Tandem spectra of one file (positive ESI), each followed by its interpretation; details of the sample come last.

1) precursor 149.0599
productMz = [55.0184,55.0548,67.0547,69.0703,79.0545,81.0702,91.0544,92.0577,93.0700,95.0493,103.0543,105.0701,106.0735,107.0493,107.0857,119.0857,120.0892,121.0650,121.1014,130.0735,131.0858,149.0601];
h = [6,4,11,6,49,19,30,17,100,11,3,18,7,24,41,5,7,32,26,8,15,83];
annotation = ["C3H3O+ (C6H6O lost)","","C5H7+ (C4H2O2 lost)","","C6H7+ (C3H2O2 lost)","","C7H7+ (C2H2O2 lost)","","C7H9+ (C2O2 lost)","C6H7O+ (C3H2O lost)","","C8H9+ (CO2 lost)","","C7H7O+ (C2H2O lost)","","","","C8H9O+ (CO lost)","","","","C9H9O2+ (precursor)"]
Call: Composition C9H9O2+; not identified further. (p = 1.00). RT = 3.4 min

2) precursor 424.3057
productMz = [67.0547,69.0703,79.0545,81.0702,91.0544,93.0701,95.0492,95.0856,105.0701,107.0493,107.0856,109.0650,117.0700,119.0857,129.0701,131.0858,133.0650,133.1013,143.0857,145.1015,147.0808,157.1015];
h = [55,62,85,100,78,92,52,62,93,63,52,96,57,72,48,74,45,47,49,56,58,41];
annotation = ["C5H7+","C5H9+","C6H7+","C6H9+","C7H7+","C7H9+","C6H7O+","C7H11+","C8H9+","C7H7O+","C8H11+","C7H9O+","C9H9+","C9H11+","C10H9+","","C9H9O+","","C11H11+","","C10H11O+","C12H13+"]
Call: Composition C24H42NO5+; not identified further. (p = 0.99). RT = 3.4 min

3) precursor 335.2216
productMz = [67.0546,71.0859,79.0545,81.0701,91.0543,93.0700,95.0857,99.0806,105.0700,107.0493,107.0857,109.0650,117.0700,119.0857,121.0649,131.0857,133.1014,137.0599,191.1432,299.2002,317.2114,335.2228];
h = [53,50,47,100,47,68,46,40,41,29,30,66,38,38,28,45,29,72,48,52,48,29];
annotation = ["C5H7+","C5H11+","C6H7+","C6H9+","C7H7+","C7H9+","C7H11+","C6H11O+","C8H9+","C7H7O+","C8H11+","C7H9O+","C9H9+","C9H11+","C8H9O+","","","C8H9O2+ (C12H22O2 lost)","C13H19O+ (C7H12O3 lost)","C20H27O2+ (2 H2O lost)","C20H29O3+ (H2O lost)","C20H31O4+ (precursor)"]
Call: Composition C20H31O4+; not identified further. (p = 1.00). RT = 3.4 min.
Ranked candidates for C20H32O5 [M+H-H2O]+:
- PGI2, CCCCCC(O)C=CC1C(O)CC2OC(=CCCCC(=O)O)CC21 0.43
- CCCCCC=CC=CC1CC(C(O)CC=CCCCC(=O)O)OO1 0.07
- Prostaglandin H2, CCCCCC(O)C=CC1C2CC(OO2)C1CC=CCCCC(=O)O 0.05
- none of these 0.45

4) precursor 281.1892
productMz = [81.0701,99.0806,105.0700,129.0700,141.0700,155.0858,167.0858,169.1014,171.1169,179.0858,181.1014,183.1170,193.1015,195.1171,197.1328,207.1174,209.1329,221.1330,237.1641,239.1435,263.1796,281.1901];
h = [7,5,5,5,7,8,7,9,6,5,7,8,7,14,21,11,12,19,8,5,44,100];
annotation = ["C6H9+","C6H11O+ (C14H14 lost)","C8H9+ (C12H16O lost)","C10H9+ (C10H16O lost)","C11H9+ (C9H16O lost)","C12H11+ (C8H14O lost)","C13H11+ (C7H14O lost)","C13H13+ (C7H12O lost)","C13H15+ (C7H10O lost)","C14H11+ (C6H14O lost)","C14H13+ (C6H12O lost)","C14H15+ (C6H10O lost)","C15H13+ (C5H12O lost)","C15H15+ (C5H10O lost)","C15H17+ (C5H8O lost)","C16H15+ (C4H10O lost)","C16H17+ (C4H8O lost)","C17H17+ (C3H8O lost)","C18H21+ (C2H4O lost)","C17H19O+ (C3H6 lost)","C20H23+ (H2O lost)","C20H25O+ (precursor)"]
Call: Composition C20H25O+; not identified further. (p = 0.99). RT = 3.4 min

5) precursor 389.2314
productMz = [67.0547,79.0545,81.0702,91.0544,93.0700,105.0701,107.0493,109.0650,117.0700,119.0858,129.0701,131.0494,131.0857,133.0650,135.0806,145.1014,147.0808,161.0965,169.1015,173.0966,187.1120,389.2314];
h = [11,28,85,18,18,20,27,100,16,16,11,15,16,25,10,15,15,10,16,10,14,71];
annotation = ["C5H7+","C6H7+","C6H9+","C7H7+","C7H9+","C8H9+","C7H7O+","C7H9O+","C9H9+","C9H11+","C10H9+","C9H7O+","","C9H9O+","C9H11O+","","C10H11O+","C11H13O+","C13H13+","C12H13O+","C13H15O+","C23H33O5+ (precursor)"]
Call: Formula only (level 4): C23H32O5, [M+H]+. RT = 3.4 min

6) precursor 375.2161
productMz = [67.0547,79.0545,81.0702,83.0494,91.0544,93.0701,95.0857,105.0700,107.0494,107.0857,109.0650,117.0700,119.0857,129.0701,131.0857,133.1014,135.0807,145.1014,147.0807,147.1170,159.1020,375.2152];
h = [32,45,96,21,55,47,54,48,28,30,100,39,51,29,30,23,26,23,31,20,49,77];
annotation = ["C5H7+","C6H7+","C6H9+","C5H7O+","C7H7+","C7H9+","C7H11+","C8H9+","C7H7O+","C8H11+","C7H9O+","C9H9+","C9H11+","C10H9+","","","C9H11O+","","C10H11O+","C11H15+","C8H15O3+","C22H31O5+ (precursor)"]
Call: Composition C22H31O5+; not identified further. (p = 1.00). RT = 3.4 min

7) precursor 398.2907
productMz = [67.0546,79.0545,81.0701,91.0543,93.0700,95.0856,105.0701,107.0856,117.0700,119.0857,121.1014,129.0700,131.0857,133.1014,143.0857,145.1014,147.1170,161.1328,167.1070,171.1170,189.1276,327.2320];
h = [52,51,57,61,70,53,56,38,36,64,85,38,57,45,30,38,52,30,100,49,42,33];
annotation = ["C5H7+","C6H7+","C6H9+","C7H7+","C7H9+","C7H11+","C8H9+","C8H11+","C9H9+","C9H11+","","C10H9+","","","C11H11+","","C11H15+","C12H17+","C10H15O2+","C13H15+","C13H17O+","C22H31O2+ (H9NO3 lost)"]
Call: C22H40NO5+; most likely C22H36O5 as [M+NH4]+. No structure assigned. (p = 0.96). RT = 3.5 min

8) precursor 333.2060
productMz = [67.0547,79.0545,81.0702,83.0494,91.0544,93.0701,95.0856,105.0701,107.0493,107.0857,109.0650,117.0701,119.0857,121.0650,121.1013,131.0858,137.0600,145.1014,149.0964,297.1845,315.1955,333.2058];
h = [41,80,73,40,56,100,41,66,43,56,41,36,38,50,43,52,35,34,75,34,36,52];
annotation = ["C5H7+","C6H7+","C6H9+","C5H7O+","C7H7+","C7H9+","C7H11+","C8H9+","C7H7O+","C8H11+","C7H9O+","C9H9+","C9H11+","C8H9O+","","","C8H9O2+ (C12H20O2 lost)","","C10H13O+ (C10H16O3 lost)","C20H25O2+ (2 H2O lost)","C20H27O3+ (H2O lost)","C20H29O4+ (precursor)"]
Call: Composition C20H29O4+; not identified further. (p = 1.00). RT = 3.5 min

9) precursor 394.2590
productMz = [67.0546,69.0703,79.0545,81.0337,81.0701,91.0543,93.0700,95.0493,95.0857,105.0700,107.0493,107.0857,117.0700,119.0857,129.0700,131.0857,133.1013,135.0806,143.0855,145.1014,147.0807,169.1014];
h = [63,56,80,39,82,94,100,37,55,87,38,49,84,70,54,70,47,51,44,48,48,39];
annotation = ["C5H7+","C5H9+","C6H7+","C5H5O+","C6H9+","C7H7+","C7H9+","C6H7O+","C7H11+","C8H9+","C7H7O+","C8H11+","C9H9+","C9H11+","C10H9+","","","C9H11O+","C11H11+","","C10H11O+","C13H13+"]
Call: C22H36NO5+; most likely C22H32O5 as [M+NH4]+. No structure assigned. (p = 0.93). RT = 3.5 min

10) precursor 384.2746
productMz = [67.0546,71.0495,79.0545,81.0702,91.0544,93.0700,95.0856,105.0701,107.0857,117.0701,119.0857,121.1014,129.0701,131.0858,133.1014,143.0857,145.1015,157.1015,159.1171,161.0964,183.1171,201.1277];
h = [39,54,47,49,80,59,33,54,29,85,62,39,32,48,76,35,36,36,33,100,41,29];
annotation = ["C5H7+","C4H7O+","C6H7+","C6H9+","C7H7+","C7H9+","C7H11+","C8H9+","C8H11+","C9H9+","C9H11+","","C10H9+","","","C11H11+","","C12H13+","C12H15+","C11H13O+","C14H15+","C14H17O+ (C7H21NO4 lost)"]
Call: C21H38NO5+; most likely C21H34O5 as [M+NH4]+. No structure assigned. (p = 0.95). RT = 3.5 min

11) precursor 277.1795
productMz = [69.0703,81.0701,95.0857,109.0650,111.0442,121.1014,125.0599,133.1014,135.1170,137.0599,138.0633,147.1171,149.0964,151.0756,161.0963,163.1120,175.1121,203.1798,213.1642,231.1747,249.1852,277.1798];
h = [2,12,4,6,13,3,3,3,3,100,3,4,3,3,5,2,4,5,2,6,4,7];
annotation = ["","C6H9+ (C11H16O3 lost)","","C7H9O+ (C10H16O2 lost)","C6H7O2+ (C11H18O lost)","","","","","C8H9O2+ (C9H16O lost)","","C11H15+ (C6H10O3 lost)","","","C11H13O+ (C6H12O2 lost)","","C12H15O+ (C5H10O2 lost)","C15H23+ (C2H2O3 lost)","","C16H23O+ (CH2O2 lost)","","C17H25O3+ (precursor)"]
Call: Composition C17H25O3+; not identified further. (p = 1.00). RT = 3.5 min

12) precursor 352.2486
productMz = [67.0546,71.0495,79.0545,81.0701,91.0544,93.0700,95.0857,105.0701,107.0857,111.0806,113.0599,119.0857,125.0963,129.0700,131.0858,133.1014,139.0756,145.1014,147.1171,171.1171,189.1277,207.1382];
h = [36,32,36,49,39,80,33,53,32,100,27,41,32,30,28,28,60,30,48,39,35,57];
annotation = ["C5H7+","C4H7O+","C6H7+","C6H9+","C7H7+","C7H9+","C7H11+","C8H9+","C8H11+","C7H11O+","C6H9O2+","C9H11+","C8H13O+","C10H9+","","","C8H11O2+","","C11H15+","C13H15+ (C7H19NO4 lost)","C13H17O+ (C7H17NO3 lost)","C13H19O2+ (C7H15NO2 lost)"]
Call: C20H34NO4+; most likely C20H30O4 as [M+NH4]+. No structure assigned. (p = 0.98). RT = 3.5 min

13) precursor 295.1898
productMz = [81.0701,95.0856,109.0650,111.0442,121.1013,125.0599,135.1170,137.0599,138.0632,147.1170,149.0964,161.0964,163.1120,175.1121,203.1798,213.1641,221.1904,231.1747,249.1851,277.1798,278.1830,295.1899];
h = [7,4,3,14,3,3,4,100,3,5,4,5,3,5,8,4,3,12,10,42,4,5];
annotation = ["C6H9+","","","C6H7O2+ (C11H20O2 lost)","","","C10H15+ (C7H12O4 lost)","C8H9O2+ (C9H18O2 lost)","","C11H15+ (C6H12O4 lost)","","C11H13O+ (C6H14O3 lost)","","C12H15O+ (C5H12O3 lost)","C15H23+ (C2H4O4 lost)","","","C16H23O+ (CH2O2 + H2O lost)","C16H25O2+ (CH2O2 lost)","C17H25O3+ (H2O lost)","","C17H27O4+ (precursor)"]
Call: Composition C17H27O4+; not identified further. (p = 0.99). RT = 3.5 min

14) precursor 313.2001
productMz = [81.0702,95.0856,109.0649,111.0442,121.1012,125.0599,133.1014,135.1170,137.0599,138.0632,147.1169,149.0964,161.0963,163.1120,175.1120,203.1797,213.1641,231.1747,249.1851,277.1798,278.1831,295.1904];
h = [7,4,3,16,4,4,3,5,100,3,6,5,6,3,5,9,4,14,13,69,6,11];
annotation = ["C6H9+","","","C6H7O2+","","","","C10H15+ (C7H14O5 lost)","C8H9O2+ (C9H20O3 lost)","","C11H15+ (C6H14O5 lost)","C10H13O+ (C7H16O4 lost)","C11H13O+ (C6H16O4 lost)","","","C15H23+ (C2H6O5 lost)","C16H21+ (CH8O5 lost)","C16H23O+ (CH6O4 lost)","C16H25O2+ (CH2O2 + H2O lost)","C17H25O3+ (2 H2O lost)","","C17H27O4+ (H2O lost)"]
Call: Composition C17H29O5+; not identified further. (p = 0.99). RT = 3.5 min

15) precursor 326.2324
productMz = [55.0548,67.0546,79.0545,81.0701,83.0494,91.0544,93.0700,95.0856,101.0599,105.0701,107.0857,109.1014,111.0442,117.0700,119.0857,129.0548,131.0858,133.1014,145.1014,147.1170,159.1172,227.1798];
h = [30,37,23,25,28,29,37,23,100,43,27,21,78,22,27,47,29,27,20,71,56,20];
annotation = ["C4H7+","C5H7+","C6H7+","C6H9+","C5H7O+","C7H7+","C7H9+","C7H11+","C5H9O2+","C8H9+","C8H11+","C8H13+","C6H7O2+","C9H9+","C9H11+","C6H9O3+ (C12H23NO lost)","","","","C11H15+ (C7H17NO4 lost)","C12H15+ (C6H17NO4 lost)","C17H23+ (CH9NO4 lost)"]
Call: C18H32NO4+; most likely C18H28O4 as [M+NH4]+. No structure assigned. (p = 0.91). RT = 3.5 min

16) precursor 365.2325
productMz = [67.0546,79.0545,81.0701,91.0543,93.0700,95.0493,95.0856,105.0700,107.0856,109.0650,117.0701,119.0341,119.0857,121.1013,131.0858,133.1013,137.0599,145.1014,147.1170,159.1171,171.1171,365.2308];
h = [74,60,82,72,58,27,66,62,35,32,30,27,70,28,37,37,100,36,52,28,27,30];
annotation = ["C5H7+","C6H7+","C6H9+","C7H7+","C7H9+","C6H7O+","C7H11+","C8H9+","C8H11+","C7H9O+","C9H9+","C4H7O4+","C9H11+","","","","C8H9O2+","","C11H15+","C12H15+","C13H15+ (C8H18O5 lost)","C21H33O5+ (precursor)"]
Call: C21H33O5+; most likely C21H32O5 as [M+H]+. No structure assigned. (p = 0.87). RT = 3.5 min

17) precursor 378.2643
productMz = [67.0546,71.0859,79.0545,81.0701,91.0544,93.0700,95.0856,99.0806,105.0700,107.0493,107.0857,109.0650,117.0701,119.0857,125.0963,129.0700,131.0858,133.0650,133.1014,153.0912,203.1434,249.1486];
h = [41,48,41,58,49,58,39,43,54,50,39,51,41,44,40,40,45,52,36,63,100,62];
annotation = ["C5H7+","C5H11+","C6H7+","C6H9+","C7H7+","C7H9+","C7H11+","C6H11O+","C8H9+","C7H7O+","C8H11+","C7H9O+","C9H9+","C9H11+","C8H13O+","C10H9+","","C9H9O+","","C9H13O2+","C14H19O+ (C8H17NO3 lost)","C15H21O3+ (C7H15NO lost)"]
Call: Composition C22H36NO4+; not identified further. (p = 1.00). RT = 3.5 min

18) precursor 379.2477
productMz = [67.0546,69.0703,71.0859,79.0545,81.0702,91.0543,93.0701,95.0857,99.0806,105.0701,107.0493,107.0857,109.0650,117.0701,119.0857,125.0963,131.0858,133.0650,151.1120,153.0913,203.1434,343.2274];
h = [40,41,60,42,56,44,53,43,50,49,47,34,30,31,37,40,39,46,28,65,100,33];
annotation = ["C5H7+","C5H9+","C5H11+","C6H7+","C6H9+","C7H7+","C7H9+","C7H11+","C6H11O+","C8H9+","C7H7O+","C8H11+","C7H9O+","C9H9+","C9H11+","C8H13O+","","C9H9O+","C10H15O+","C9H13O2+","C14H19O+ (C8H16O4 lost)","C22H31O3+ (2 H2O lost)"]
Call: C22H35O5+; most likely C22H34O5 as [M+H]+. No structure assigned. (p = 0.84). RT = 3.5 min

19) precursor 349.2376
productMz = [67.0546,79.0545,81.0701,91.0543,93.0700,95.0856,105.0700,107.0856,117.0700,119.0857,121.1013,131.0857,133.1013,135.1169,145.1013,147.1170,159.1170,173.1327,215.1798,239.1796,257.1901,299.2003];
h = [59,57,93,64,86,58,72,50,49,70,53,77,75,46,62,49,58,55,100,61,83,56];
annotation = ["C5H7+","C6H7+","C6H9+","C7H7+","C7H9+","C7H11+","C8H9+","C8H11+","C9H9+","C9H11+","","","","C10H15+","","C11H15+","C12H15+ (C9H18O4 lost)","C13H17+ (C8H16O4 lost)","C16H23+ (C5H10O4 lost)","C18H23+ (C3H10O4 lost)","C18H25O+ (C3H8O3 lost)","C20H27O2+ (CH6O2 lost)"]
Call: Composition C21H33O4+; not identified further. (p = 0.99). RT = 3.6 min

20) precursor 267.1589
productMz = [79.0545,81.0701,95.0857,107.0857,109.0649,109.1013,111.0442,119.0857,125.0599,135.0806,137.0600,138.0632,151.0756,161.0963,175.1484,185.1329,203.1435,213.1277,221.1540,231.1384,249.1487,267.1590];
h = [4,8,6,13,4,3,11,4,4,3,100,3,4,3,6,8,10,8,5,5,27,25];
annotation = ["C6H7+ (C9H16O4 lost)","C6H9+ (C9H14O4 lost)","C7H11+ (C8H12O4 lost)","C8H11+ (C7H12O4 lost)","C7H9O+ (C8H14O3 lost)","","C6H7O2+ (C9H16O2 lost)","","C7H9O2+ (C8H14O2 lost)","","C8H9O2+ (C7H14O2 lost)","","","","C13H19+ (C2H4O4 lost)","C14H17+ (CH6O4 lost)","C14H19O+ (CH2O2 + H2O lost)","C15H17O+ (3 H2O lost)","C14H21O2+ (CH2O2 lost)","C15H19O2+ (2 H2O lost)","C15H21O3+ (H2O lost)","C15H23O4+ (precursor)"]
Call: Composition C15H23O4+; not identified further. (p = 1.00). RT = 3.6 min

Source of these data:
Source given for the study: environmental samples
Mass spectrometer: Q Exactive
Preparation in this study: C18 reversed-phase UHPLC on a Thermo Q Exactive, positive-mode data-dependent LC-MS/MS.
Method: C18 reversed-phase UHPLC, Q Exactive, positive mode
Title: EMP 500 Metabolomics
